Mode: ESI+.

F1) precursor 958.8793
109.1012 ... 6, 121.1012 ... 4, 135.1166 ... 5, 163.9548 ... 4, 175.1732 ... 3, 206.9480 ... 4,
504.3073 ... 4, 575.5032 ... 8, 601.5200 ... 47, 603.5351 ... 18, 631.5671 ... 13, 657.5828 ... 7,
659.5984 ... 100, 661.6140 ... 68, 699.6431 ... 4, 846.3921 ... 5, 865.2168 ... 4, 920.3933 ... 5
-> Level 3: TG 58:3 | C61H112O6 | [M+NH4]+. Sum composition; the individual chains are not resolved. tR 13.9 min. Collision energy 35.
Fragment ions: 109.1012: C8H13+; 121.1012: C9H13+; 135.1166: C10H15+; 575.5032: C37H67O4+; 601.5200: C39H69O4+; 603.5351: C39H71O4+; 631.5671: C41H75O4+; 657.5828: C43H77O4+; 659.5984: C43H79O4+; 661.6140: C43H81O4+

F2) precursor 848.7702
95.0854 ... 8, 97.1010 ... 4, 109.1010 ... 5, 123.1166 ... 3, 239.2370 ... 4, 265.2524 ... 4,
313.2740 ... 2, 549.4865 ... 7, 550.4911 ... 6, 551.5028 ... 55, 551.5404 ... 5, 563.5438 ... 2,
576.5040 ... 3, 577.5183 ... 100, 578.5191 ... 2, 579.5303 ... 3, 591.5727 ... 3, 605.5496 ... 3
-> Ion formula probably C53H102NO6+. tR 13.9 min. Collision energy 35.
Fragment ions: 95.0854: C7H11+; 109.1010: C8H13+; 239.2370: C16H31O+; 549.4865: C35H65O4+; 551.5028: C35H67O4+; 551.5404: C36H71O3+; 577.5183: C37H69O4+

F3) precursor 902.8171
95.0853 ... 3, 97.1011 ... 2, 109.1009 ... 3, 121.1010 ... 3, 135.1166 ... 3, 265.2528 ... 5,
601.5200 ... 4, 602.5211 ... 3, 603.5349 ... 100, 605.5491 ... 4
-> [M+NH4]+ of TG 54:3, C57H104O6 (rule-based lipid annotation). tR 14.0 min. Collision energy 35.
Fragment ions: 265.2528: C18H33O+; 601.5200: C39H69O4+; 603.5349: C39H71O4+; 605.5491: C39H73O4+

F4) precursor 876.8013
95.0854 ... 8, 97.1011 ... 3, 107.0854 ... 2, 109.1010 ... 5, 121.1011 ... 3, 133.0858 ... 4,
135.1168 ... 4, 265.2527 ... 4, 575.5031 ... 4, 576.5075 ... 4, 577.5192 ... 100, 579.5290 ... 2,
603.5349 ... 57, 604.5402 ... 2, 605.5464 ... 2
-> Level 3: TG 52:2 | C55H102O6 | [M+NH4]+. tR 14.0 min. Collision energy 35.
Fragment ions: 95.0854: C7H11+; 109.1010: C8H13+; 265.2527: C18H33O+; 575.5031: C37H67O4+; 577.5192: C37H69O4+; 603.5349: C39H71O4+

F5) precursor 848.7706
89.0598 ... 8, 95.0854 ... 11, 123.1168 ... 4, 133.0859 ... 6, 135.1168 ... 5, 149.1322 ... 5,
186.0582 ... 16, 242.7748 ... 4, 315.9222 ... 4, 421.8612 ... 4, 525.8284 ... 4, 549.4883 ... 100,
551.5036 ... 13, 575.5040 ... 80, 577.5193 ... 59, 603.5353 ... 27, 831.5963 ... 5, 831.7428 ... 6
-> [M+NH4]+ of TG 50:2, C53H98O6 (rule-based lipid annotation). tR 14.0 min. Collision energy 35.
Fragment ions: 95.0854: C7H11+; 123.1168: C9H15+; 135.1168: C10H15+; 149.1322: C11H17+; 549.4883: C35H65O4+; 551.5036: C35H67O4+; 575.5040: C37H67O4+; 577.5193: C37H69O4+; 603.5353: C39H71O4+; 831.7428: C53H99O6+ (NH3 lost)

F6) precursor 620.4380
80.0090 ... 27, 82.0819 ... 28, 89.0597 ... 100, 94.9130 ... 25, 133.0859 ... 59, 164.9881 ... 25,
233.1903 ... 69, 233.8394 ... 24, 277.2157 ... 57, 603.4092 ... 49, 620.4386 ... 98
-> Likely formula C32H58O10 ([M+NH4]+, ion C32H62NO10+). Estimated probability 0.91. tR 13.9 min. Collision energy 35.
Fragment ions: 89.0597: C4H9O2+; 233.1903: C16H25O+; 277.2157: C18H29O2+; 603.4092: C32H59O10+ (NH3 lost); 620.4386: C32H62NO10+ precursor
Chance of each structure for C32H58O10 [M+NH4]+: Igepal CA, CC(C)(C)CC(C)(C)c1ccc(OCCOCCOCCOCCOCCOCCOCCOCCOCCO)cc1, p=0.28; CCCCCCCCc1ccc(OCCOCCOCCOCCOCCOCCOCCOCCOCCO)cc1, p=0.17; CCCCCCCCc1ccccc1OCCOCCOCCOCCOCCOCCOCCOCCOCCO, p=0.03; something else, p=0.52

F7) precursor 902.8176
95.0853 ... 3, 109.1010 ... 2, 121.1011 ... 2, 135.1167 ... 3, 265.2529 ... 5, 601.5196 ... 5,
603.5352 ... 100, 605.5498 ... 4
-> triacylglycerol; TG 54:3; C57H104O6; [M+NH4]+. tR 14.0 min. Collision energy 35.
Fragment ions: 265.2529: C18H33O+; 601.5196: C39H69O4+; 603.5352: C39H71O4+; 605.5498: C39H73O4+

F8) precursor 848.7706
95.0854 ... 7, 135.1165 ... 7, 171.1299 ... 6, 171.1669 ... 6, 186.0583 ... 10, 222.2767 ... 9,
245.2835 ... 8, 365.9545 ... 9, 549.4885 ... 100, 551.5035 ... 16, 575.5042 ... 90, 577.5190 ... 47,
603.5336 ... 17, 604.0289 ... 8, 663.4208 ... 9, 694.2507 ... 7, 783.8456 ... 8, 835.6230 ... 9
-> [M+NH4]+ of TG 50:2, C53H98O6 (rule-based lipid annotation). tR 13.9 min. Collision energy 35.
Fragment ions: 95.0854: C7H11+; 135.1165: C10H15+; 549.4885: C35H65O4+; 551.5035: C35H67O4+; 575.5042: C37H67O4+; 577.5190: C37H69O4+; 603.5336: C39H71O4+

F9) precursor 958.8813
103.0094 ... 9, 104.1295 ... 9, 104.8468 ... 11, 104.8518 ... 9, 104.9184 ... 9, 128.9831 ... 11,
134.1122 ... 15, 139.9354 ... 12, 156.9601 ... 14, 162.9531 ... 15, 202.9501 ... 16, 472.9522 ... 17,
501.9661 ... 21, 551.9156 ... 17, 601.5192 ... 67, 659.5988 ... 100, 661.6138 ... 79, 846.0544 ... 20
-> [M+NH4]+ of TG 58:3, C61H112O6 (rule-based lipid annotation). Only the total of carbons and double bonds is known. tR 14.0 min. Collision energy 35.
Fragment ions: 601.5192: C39H69O4+; 659.5988: C43H79O4+; 661.6138: C43H81O4+

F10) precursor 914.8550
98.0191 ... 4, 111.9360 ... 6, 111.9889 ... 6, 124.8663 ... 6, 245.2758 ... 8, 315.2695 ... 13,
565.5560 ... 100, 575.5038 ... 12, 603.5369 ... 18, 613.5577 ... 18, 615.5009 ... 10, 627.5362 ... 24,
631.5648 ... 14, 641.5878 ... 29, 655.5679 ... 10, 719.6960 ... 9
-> Ion formula probably C59H112NO5+. tR 13.9 min. Collision energy 35.
Fragment ions: 565.5560: C37H73O3+; 575.5038: C37H67O4+; 603.5369: C39H71O4+; 613.5577: C41H73O3+; 631.5648: C41H75O4+; 641.5878: C43H77O3+

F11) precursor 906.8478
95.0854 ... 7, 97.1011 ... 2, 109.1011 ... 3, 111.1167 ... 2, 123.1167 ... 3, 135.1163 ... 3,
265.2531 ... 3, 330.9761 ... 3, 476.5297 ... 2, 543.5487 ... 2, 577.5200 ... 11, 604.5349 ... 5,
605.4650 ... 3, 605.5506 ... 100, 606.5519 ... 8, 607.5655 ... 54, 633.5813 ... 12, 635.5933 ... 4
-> [M+NH4]+ of TG 54:1, C57H108O6 (rule-based lipid annotation). tR 14.0 min. Collision energy 35.
Fragment ions: 95.0854: C7H11+; 577.5200: C37H69O4+; 605.5506: C39H73O4+; 607.5655: C39H75O4+; 633.5813: C41H77O4+

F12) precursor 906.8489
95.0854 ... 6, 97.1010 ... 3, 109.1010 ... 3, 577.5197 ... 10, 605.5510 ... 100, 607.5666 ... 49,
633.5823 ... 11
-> Level 3: TG 54:1 | C57H108O6 | [M+NH4]+. Only the total of carbons and double bonds is known. tR 13.9 min. Collision energy 35.
Fragment ions: 95.0854: C7H11+; 577.5197: C37H69O4+; 605.5510: C39H73O4+; 607.5666: C39H75O4+; 633.5823: C41H77O4+

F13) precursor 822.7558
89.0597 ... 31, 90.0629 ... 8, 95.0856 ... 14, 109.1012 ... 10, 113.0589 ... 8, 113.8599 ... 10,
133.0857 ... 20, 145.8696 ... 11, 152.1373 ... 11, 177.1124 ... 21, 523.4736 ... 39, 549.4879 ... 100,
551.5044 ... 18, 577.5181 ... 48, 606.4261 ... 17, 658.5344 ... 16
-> Lipid: TG 48:1 (C51H96O6, [M+NH4]+). Sum composition; the individual chains are not resolved. tR 14.0 min. Collision energy 35.
Fragment ions: 95.0856: C7H11+; 109.1012: C8H13+; 113.0589: C6H9O2+; 523.4736: C33H63O4+; 549.4879: C35H65O4+; 551.5044: C35H67O4+; 577.5181: C37H69O4+

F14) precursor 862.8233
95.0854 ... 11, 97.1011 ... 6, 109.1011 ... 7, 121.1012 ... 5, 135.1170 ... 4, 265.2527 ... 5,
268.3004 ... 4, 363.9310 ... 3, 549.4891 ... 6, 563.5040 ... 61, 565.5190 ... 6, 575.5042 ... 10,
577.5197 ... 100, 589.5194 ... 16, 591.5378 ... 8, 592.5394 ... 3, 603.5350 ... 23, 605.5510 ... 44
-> Ion formula probably C55H108NO5+. tR 14.0 min. Collision energy 35.
Fragment ions: 95.0854: C7H11+; 97.1011: C7H13+; 109.1011: C8H13+; 121.1012: C9H13+; 135.1170: C10H15+; 265.2527: C18H33O+; 549.4891: C35H65O4+; 563.5040: C36H67O4+; 565.5190: C36H69O4+; 577.5197: C37H69O4+; 605.5510: C39H73O4+

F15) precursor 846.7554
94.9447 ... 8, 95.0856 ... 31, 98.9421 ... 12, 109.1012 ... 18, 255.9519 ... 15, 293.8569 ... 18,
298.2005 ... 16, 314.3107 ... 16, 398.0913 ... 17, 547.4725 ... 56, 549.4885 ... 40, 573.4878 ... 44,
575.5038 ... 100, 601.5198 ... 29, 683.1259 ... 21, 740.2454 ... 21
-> Level 3: TG 50:3 | C53H96O6 | [M+NH4]+. tR 14.0 min. Collision energy 35.
Fragment ions: 95.0856: C7H11+; 109.1012: C8H13+; 298.2005: C16H28NO4+; 547.4725: C35H63O4+; 549.4885: C35H65O4+; 573.4878: C37H65O4+; 575.5038: C37H67O4+; 601.5198: C39H69O4+

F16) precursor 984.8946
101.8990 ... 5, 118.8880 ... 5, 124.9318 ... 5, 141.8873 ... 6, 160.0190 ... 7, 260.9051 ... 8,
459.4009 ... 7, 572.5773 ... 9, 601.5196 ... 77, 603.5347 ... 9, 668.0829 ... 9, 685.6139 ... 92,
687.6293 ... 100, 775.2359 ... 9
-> triacylglycerol; TG 60:4; C63H114O6; [M+NH4]+. tR 13.9 min. Collision energy 35.
Fragment ions: 572.5773: C39H74NO+; 601.5196: C39H69O4+; 603.5347: C39H71O4+; 685.6139: C45H81O4+; 687.6293: C45H83O4+

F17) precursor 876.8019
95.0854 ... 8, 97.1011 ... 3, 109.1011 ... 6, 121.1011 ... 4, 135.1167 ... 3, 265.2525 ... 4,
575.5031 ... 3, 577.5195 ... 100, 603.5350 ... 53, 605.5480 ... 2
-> Lipid: TG 52:2 (C55H102O6, [M+NH4]+). tR 14.0 min. Collision energy 35.
Fragment ions: 95.0854: C7H11+; 109.1011: C8H13+; 121.1011: C9H13+; 265.2525: C18H33O+; 577.5195: C37H69O4+; 603.5350: C39H71O4+

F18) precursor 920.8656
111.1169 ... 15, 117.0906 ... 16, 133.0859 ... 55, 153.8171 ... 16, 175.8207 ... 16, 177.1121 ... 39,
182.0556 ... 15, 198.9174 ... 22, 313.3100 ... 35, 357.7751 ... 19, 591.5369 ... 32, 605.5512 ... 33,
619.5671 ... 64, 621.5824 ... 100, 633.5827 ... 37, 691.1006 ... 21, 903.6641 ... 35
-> Likely formula C58H110O6 ([M+NH4]+, ion C58H114NO6+). Estimated probability 1.00. tR 14.0 min. Collision energy 35.
Fragment ions: 111.1169: C8H15+; 117.0906: C6H13O2+; 313.3100: C20H41O2+; 591.5369: C38H71O4+; 605.5512: C39H73O4+; 619.5671: C40H75O4+; 621.5824: C40H77O4+; 633.5827: C41H77O4+

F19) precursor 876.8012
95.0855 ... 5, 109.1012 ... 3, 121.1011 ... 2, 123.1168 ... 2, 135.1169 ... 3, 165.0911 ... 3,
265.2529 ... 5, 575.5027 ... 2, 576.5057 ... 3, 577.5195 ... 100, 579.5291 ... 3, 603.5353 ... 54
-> Lipid: TG 52:2 (C55H102O6, [M+NH4]+). tR 13.9 min. Collision energy 35.
Fragment ions: 95.0855: C7H11+; 265.2529: C18H33O+; 577.5195: C37H69O4+; 603.5353: C39H71O4+

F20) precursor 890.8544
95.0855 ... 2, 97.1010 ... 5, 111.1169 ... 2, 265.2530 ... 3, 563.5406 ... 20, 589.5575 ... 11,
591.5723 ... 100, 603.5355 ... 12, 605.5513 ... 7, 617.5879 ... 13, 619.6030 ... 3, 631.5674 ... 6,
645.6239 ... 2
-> Likely formula C57H108O5 ([M+NH4]+, ion C57H112NO5+). Estimated probability 0.97. tR 14.1 min. Collision energy 35.
Fragment ions: 97.1010: C7H13+; 563.5406: C37H71O3+; 589.5575: C39H73O3+; 591.5723: C39H75O3+; 605.5513: C39H73O4+; 617.5879: C41H77O3+

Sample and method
Species: Homo sapiens
Mass spectrometer: Obitrap ID-X Tribrid
Method: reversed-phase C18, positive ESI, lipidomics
Time: 2-10 days (fresh, pre-placement)
Material: tibial bone
Clinical group: deceased body donor
Decomposition stage: Fresh
Study: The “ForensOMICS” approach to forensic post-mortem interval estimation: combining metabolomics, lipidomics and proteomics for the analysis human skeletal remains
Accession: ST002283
